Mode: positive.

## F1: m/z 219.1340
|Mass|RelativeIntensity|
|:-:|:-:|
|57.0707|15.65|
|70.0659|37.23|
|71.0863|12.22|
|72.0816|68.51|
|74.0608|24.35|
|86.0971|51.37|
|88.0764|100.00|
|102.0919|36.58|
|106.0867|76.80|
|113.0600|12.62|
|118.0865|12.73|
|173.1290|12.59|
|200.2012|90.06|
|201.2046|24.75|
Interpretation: Ion formula C9H19N2O4+; adduct and structure open. Estimated probability 0.93. Observed at 3.9 min. Collision energy 35.
Fragment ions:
  57.0707 C4H9+
  70.0659 C4H8N+
  71.0863 C5H11+
  72.0816 C4H10N+
  74.0608 C3H8NO+
  86.0971 C5H12N+
  88.0764 C4H10NO+
  102.0919 C5H12NO+
  106.0867 C4H12NO2+
  113.0600 C6H9O2+
  118.0865 C5H12NO2+
  173.1290 C8H17N2O2+ (loss of CH2O2)

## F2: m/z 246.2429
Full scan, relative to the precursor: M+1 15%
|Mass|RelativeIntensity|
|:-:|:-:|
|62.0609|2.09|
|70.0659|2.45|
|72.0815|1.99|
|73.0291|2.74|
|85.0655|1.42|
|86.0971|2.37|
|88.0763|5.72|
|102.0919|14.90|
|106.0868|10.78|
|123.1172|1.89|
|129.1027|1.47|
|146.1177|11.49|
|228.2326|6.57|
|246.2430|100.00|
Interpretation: Ion formula C14H32NO2+; adduct and structure open. Estimated probability 1.00. Observed at 3.9 min. Collision energy 35.
Fragment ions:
  73.0291 C3H5O2+
  85.0655 C5H9O+
  123.1172 C9H15+
  228.2326 C14H30NO+ (loss of H2O)
  246.2430 precursor

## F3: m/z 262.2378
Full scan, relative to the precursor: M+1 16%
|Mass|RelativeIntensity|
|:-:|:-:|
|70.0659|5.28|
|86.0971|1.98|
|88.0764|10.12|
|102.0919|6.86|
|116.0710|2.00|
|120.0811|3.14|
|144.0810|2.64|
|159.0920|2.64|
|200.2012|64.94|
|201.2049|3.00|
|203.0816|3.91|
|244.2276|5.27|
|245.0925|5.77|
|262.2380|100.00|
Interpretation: Ion formula C14H32NO3+; adduct and structure open. Estimated probability 0.96. Observed at 3.9 min. Collision energy 35.
Fragment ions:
  70.0659 C4H8N+
  88.0764 C4H10NO+
  102.0919 C5H12NO+
  200.2012 C12H26NO+ (loss of C2H6O2)
  244.2276 C14H30NO2+ (loss of H2O)
  262.2380 precursor

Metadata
Species: Bacteroides fragilis
Mass spectrometer: Thermo Q-Exactive HF
Study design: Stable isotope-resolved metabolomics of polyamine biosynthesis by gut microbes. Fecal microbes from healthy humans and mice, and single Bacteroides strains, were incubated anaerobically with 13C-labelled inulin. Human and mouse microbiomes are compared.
Run details: strain: ATCC 25285; time: 24 h; method: HILIC-HRMS; material: microbial cells; treatment: 13C-labelled inulin tracer
Title: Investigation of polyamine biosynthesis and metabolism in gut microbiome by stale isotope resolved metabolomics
